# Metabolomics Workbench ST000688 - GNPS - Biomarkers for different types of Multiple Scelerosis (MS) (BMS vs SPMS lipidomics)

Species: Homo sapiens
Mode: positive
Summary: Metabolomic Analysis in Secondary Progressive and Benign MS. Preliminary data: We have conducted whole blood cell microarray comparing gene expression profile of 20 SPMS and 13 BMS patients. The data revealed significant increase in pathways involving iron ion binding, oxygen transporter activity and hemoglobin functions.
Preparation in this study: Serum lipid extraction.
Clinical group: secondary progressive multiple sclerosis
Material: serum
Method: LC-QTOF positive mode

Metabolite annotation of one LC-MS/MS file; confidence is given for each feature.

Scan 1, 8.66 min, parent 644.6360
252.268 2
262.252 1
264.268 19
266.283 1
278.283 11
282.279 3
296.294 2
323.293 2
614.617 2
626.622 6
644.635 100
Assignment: [M+H-H2O]+ of Cer 43:2;O2, C43H83NO3 (rule-based lipid annotation). Sum composition; the individual chains are not resolved.
Peak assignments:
  644.635 C43H82NO2+ precursor
  626.622 C43H80NO+ loss of H2O
  323.293 C21H39O2+
  296.294 C19H38NO+
  282.279 C18H36NO+
  278.283 C19H36N+
  266.283 C18H36N+
  264.268 C18H34N+
  262.252 C18H32N+
  252.268 C17H34N+

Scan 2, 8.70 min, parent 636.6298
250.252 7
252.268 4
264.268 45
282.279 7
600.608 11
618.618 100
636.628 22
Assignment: Fragments are those of a ceramide. Mass fits Cer 18:1;O2/23:0, C41H81NO3, as [M+H]+.
Peak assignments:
  636.628 C41H82NO3+ precursor
  618.618 C41H80NO2+ loss of H2O
  600.608 C41H78NO+ loss of 2 H2O
  282.279 C18H36NO+
  264.268 C18H34N+
  252.268 C17H34N+
  250.252 C17H32N+

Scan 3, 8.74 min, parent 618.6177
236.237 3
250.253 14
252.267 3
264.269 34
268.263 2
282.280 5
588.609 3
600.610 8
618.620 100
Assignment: The ion is C41H80NO2+.
Peak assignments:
  618.620 C41H80NO2+ precursor
  600.610 C41H78NO+ loss of H2O
  588.609 C40H78NO+ loss of CH2O
  282.280 C18H36NO+
  268.263 C17H34NO+
  264.269 C18H34N+
  252.267 C17H34N+
  250.253 C17H32N+
  236.237 C16H30N+

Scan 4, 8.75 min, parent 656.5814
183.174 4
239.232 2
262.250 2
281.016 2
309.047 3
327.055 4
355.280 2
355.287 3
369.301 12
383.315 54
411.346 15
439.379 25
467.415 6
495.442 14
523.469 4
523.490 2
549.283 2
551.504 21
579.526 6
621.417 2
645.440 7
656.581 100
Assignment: Lipid: TG 36:0 (C39H74O6, [M+NH4]+).
Peak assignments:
  656.581 C39H78NO6+ precursor
  551.504 C35H67O4+
  523.490 C37H63O+
  523.469 C33H63O4+
  495.442 C31H59O4+
  439.379 C27H51O4+
  411.346 C25H47O4+
  383.315 C23H43O4+
  369.301 C22H41O4+
  183.174 C12H23O+

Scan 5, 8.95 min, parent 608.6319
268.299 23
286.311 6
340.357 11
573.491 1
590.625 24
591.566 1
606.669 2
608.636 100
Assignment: Ion C40H82NO2+, likely [M+H]+ of C40H81NO2; structure open. Likely class: Fatty Acyls.
Peak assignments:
  608.636 C40H82NO2+ precursor
  590.625 C40H80NO+ loss of H2O
  340.357 C22H46NO+
  286.311 C18H40NO+
  268.299 C18H38N+
Structure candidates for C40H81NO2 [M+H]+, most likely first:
  N-[(2S,3R)-3-hydroxyoctadecan-2-yl]docosanamide, CCCCCCCCCCCCCCCCCCCCCC(=O)NC(C)C(O)CCCCCCCCCCCCCCC (0.30)
  CCCCCCCCCCCCCCCCCCCCCC(=O)NC(CO)CCCCCCCCCCCCCCCC (in silico) (0.05)
  other (0.65)

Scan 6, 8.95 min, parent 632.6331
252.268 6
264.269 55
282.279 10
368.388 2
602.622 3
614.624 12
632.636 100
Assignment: The ion is C42H82NO2+.
Peak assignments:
  632.636 C42H82NO2+ precursor
  614.624 C42H80NO+ loss of H2O
  602.622 C41H80NO+ loss of CH2O
  282.279 C18H36NO+
  264.269 C18H34N+
  252.268 C17H34N+

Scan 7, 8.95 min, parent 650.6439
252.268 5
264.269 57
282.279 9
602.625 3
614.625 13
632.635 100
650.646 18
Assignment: ceramide; Cer 18:1;O2/24:0; C42H83NO3; [M+H]+.
Peak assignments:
  650.646 C42H84NO3+ precursor
  632.635 C42H82NO2+ loss of H2O
  614.625 C42H80NO+ loss of 2 H2O
  282.279 C18H36NO+
  264.269 C18H34N+
  252.268 C17H34N+

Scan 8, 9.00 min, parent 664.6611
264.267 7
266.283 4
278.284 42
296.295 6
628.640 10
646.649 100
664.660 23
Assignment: Ion C43H86NO3+, likely [M+H]+ of C43H85NO3; structure open.
Peak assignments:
  664.660 C43H86NO3+ precursor
  646.649 C43H84NO2+ loss of H2O
  628.640 C43H82NO+ loss of 2 H2O
  296.295 C19H38NO+
  278.284 C19H36N+
  264.267 C18H34N+

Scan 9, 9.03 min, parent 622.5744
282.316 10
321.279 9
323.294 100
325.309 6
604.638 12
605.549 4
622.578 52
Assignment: Tentative composition C39H76NO4+.
Peak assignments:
  622.578 C39H76NO4+ precursor
  325.309 C21H41O2+
  323.294 C21H39O2+
  321.279 C21H37O2+
  282.316 C19H40N+
Structure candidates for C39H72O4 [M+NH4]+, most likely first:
  2-[(Z)-octadec-9-enoyl]oxypropyl (Z)-octadec-9-enoate, CCCCCCCCC=CCCCCCCCC(=O)OCC(C)OC(=O)CCCCCCCC=CCCCCCCCC (0.17)
  3-[(Z)-octadec-9-enoyl]oxypropyl (Z)-octadec-9-enoate, CCCCCCCCC=CCCCCCCCC(=O)OCCCOC(=O)CCCCCCCC=CCCCCCCCC (0.08)
  other (0.75)

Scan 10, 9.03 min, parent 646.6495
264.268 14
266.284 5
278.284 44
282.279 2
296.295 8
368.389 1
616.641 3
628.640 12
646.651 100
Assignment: The ion is C43H84NO2+.
Peak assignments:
  646.651 C43H84NO2+ precursor
  628.640 C43H82NO+ loss of H2O
  616.641 C42H82NO+ loss of CH2O
  296.295 C19H38NO+
  282.279 C18H36NO+
  278.284 C19H36N+
  266.284 C18H36N+
  264.268 C18H34N+

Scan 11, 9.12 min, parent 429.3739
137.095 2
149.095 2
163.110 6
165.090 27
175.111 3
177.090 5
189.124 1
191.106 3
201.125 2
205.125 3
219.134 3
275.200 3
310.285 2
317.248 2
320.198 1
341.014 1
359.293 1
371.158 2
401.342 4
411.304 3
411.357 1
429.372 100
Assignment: The ion is C29H49O2+. Likely class: Prenol lipids.
Peak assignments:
  429.372 C29H49O2+ precursor
  401.342 C27H45O2+ loss of C2H4
  359.293 C24H39O2+ loss of C5H10
  317.248 C21H33O2+
  275.200 C18H27O2+
  191.106 C12H15O2+
  177.090 C11H13O2+
  175.111 C12H15O+
  165.090 C10H13O2+
  149.095 C10H13O+
  137.095 C9H13O+
Structure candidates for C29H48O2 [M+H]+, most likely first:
  Cc1c(C)c2c(c(C)c1O)CCC(C)(C=CCC(C)CCCC(C)CCCC(C)C)O2 (0.26)
  other (0.74)

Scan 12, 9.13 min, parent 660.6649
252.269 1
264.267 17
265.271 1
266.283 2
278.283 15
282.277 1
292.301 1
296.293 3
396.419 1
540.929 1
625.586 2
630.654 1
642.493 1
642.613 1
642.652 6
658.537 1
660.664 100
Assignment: Lipid: Cer 44:1;O2 (C44H87NO3, [M+H-H2O]+).
Peak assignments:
  660.664 C44H86NO2+ precursor
  642.652 C44H84NO+ loss of H2O
  630.654 C43H84NO+ loss of CH2O
  396.419 C26H54NO+
  296.293 C19H38NO+
  292.301 C20H38N+
  282.277 C18H36NO+
  278.283 C19H36N+
  266.283 C18H36N+
  264.267 C18H34N+
  252.269 C17H34N+

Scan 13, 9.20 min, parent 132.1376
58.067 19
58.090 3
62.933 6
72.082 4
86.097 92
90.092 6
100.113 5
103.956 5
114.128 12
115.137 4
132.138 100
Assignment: Ion C7H18NO+, likely [M+H]+ of C7H17NO; structure open.
Peak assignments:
  132.138 C7H18NO+ precursor
  114.128 C7H16N+ loss of H2O
  100.113 C6H14N+ loss of CH4O
  90.092 C4H12NO+ loss of C3H6
  86.097 C5H12N+ loss of C2H6O

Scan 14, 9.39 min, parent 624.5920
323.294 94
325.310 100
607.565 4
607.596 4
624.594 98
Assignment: Level 4: C39H74O4 | [M+NH4]+.
Peak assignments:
  624.594 C39H78NO4+ precursor
  325.310 C21H41O2+
  323.294 C21H39O2+

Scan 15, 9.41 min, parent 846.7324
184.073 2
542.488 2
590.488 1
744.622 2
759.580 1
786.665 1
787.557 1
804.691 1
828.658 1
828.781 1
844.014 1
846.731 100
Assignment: [M+H]+ of PC O-41:0, C49H100NO7P (rule-based lipid annotation). Only the total of carbons and double bonds is known.
Peak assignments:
  846.731 C49H101NO7P+ precursor
  744.622 C43H87NO6P+
  590.488 C33H69NO5P+
  184.073 C5H15NO4P+

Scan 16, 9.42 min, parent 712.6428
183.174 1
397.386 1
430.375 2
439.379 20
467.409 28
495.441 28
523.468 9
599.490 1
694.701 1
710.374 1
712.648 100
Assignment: Lipid: TG 40:0 (C43H82O6, [M+NH4]+).
Peak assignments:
  712.648 C43H86NO6+ precursor
  523.468 C33H63O4+
  495.441 C31H59O4+
  467.409 C29H55O4+
  439.379 C27H51O4+
  183.174 C12H23O+

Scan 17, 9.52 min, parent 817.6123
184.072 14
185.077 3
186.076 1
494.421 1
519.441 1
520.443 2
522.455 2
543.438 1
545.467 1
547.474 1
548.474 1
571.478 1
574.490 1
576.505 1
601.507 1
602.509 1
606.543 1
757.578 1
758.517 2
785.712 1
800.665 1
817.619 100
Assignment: No confident match or formula.

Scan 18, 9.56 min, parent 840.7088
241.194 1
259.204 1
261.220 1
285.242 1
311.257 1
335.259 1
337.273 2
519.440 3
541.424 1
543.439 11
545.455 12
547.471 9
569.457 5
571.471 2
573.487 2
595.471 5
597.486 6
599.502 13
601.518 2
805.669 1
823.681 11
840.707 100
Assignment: Level 3: TG 50:6 | C53H90O6 | [M+NH4]+.
Peak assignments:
  840.707 C53H94NO6+ precursor
  823.681 C53H91O6+ loss of NH3
  805.669 C53H89O5+ loss of H2O + NH3
  601.518 C39H69O4+
  599.502 C39H67O4+
  597.486 C39H65O4+
  595.471 C39H63O4+
  573.487 C37H65O4+
  571.471 C37H63O4+
  569.457 C37H61O4+
  547.471 C35H63O4+
  545.455 C35H61O4+
  543.439 C35H59O4+
  541.424 C35H57O4+
  519.440 C33H59O4+
  337.273 C21H37O3+
  335.259 C21H35O3+
  311.257 C19H35O3+
  285.242 C17H33O3+
  261.220 C18H29O+
  259.204 C18H27O+
  241.194 C18H25+

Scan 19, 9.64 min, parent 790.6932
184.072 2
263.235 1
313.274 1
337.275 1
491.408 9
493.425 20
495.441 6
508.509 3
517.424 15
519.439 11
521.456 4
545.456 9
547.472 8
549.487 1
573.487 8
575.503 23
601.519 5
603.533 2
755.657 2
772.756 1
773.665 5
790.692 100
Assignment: Level 3: TG 46:3 | C49H88O6 | [M+NH4]+.
Peak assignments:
  790.692 C49H92NO6+ precursor
  773.665 C49H89O6+ loss of NH3
  755.657 C49H87O5+ loss of H2O + NH3
  603.533 C39H71O4+
  601.519 C39H69O4+
  575.503 C37H67O4+
  573.487 C37H65O4+
  549.487 C35H65O4+
  547.472 C35H63O4+
  545.456 C35H61O4+
  521.456 C33H61O4+
  519.439 C33H59O4+
  517.424 C33H57O4+
  508.509 C33H66NO2+
  495.441 C31H59O4+
  493.425 C31H57O4+
  491.408 C31H55O4+
  337.275 C21H37O3+
  313.274 C19H37O3+
  263.235 C18H31O+

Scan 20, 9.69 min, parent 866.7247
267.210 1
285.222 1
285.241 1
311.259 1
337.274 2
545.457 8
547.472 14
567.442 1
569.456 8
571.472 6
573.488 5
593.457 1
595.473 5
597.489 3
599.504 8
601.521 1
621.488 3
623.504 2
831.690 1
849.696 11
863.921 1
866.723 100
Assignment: triacylglycerol; TG 52:7; C55H92O6; [M+NH4]+.
Peak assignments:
  866.723 C55H96NO6+ precursor
  849.696 C55H93O6+ loss of NH3
  831.690 C55H91O5+ loss of H2O + NH3
  623.504 C41H67O4+
  621.488 C41H65O4+
  601.521 C39H69O4+
  599.504 C39H67O4+
  597.489 C39H65O4+
  595.473 C39H63O4+
  593.457 C39H61O4+
  573.488 C37H65O4+
  571.472 C37H63O4+
  569.456 C37H61O4+
  567.442 C37H59O4+
  547.472 C35H63O4+
  545.457 C35H61O4+
  337.274 C21H37O3+
  311.259 C19H35O3+
  285.241 C17H33O3+
  285.222 C20H29O+
  267.210 C20H27+

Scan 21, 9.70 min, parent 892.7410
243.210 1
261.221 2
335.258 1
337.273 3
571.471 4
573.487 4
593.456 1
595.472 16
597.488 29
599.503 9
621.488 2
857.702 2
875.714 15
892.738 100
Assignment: Lipid: TG 54:8 (C57H94O6, [M+NH4]+).
Peak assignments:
  892.738 C57H98NO6+ precursor
  875.714 C57H95O6+ loss of NH3
  857.702 C57H93O5+ loss of H2O + NH3
  621.488 C41H65O4+
  599.503 C39H67O4+
  597.488 C39H65O4+
  595.472 C39H63O4+
  573.487 C37H65O4+
  571.471 C37H63O4+
  337.273 C21H37O3+
  261.221 C18H29O+

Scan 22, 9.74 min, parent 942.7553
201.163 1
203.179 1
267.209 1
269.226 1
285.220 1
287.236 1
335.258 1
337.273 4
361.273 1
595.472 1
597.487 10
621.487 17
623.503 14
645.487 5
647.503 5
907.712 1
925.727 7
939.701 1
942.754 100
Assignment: triacylglycerol; TG 58:11; C61H96O6; [M+NH4]+. Only the total of carbons and double bonds is known.
Peak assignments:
  942.754 C61H100NO6+ precursor
  925.727 C61H97O6+ loss of NH3
  907.712 C61H95O5+ loss of H2O + NH3
  647.503 C43H67O4+
  645.487 C43H65O4+
  623.503 C41H67O4+
  621.487 C41H65O4+
  597.487 C39H65O4+
  595.472 C39H63O4+
  337.273 C21H37O3+
  335.258 C21H35O3+
  287.236 C20H31O+
  285.220 C20H29O+
  269.226 C20H29+
  267.209 C20H27+
  203.179 C15H23+
  201.163 C15H21+

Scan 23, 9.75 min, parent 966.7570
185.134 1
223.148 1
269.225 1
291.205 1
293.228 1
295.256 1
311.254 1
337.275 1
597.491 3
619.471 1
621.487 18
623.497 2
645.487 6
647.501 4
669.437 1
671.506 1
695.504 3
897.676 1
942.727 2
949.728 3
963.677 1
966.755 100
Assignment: Lipid: TG 60:13 (C63H96O6, [M+NH4]+). Sum composition; the individual chains are not resolved.
Peak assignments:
  966.755 C63H100NO6+ precursor
  949.728 C63H97O6+ loss of NH3
  695.504 C47H67O4+
  671.506 C45H67O4+
  647.501 C43H67O4+
  645.487 C43H65O4+
  621.487 C41H65O4+
  619.471 C41H63O4+
  337.275 C21H37O3+
  293.228 C22H29+
  223.148 C17H19+

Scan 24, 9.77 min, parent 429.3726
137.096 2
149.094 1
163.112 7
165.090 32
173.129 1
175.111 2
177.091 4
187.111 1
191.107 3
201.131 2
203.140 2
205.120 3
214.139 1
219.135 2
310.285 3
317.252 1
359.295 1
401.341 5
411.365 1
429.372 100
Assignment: The ion is C29H49O2+. Likely class: Prenol lipids.
Peak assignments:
  429.372 C29H49O2+ precursor
  411.365 C29H47O+ loss of H2O
  401.341 C27H45O2+ loss of C2H4
  359.295 C24H39O2+ loss of C5H10
  191.107 C12H15O2+
  177.091 C11H13O2+
  175.111 C12H15O+
  165.090 C10H13O2+
  163.112 C11H15O+
  137.096 C9H13O+

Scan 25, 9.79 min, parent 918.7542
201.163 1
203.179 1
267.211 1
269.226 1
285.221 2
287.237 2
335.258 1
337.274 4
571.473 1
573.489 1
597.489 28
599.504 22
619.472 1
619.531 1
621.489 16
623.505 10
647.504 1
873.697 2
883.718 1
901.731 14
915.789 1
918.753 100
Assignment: triacylglycerol; TG 56:9; C59H96O6; [M+NH4]+.
Peak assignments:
  918.753 C59H100NO6+ precursor
  901.731 C59H97O6+ loss of NH3
  883.718 C59H95O5+ loss of H2O + NH3
  873.697 C57H93O6+ loss of C2H7N
  623.505 C41H67O4+
  621.489 C41H65O4+
  599.504 C39H67O4+
  597.489 C39H65O4+
  573.489 C37H65O4+
  337.274 C21H37O3+
  335.258 C21H35O3+
  287.237 C20H31O+
  285.221 C20H29O+
  269.226 C20H29+
  203.179 C15H23+
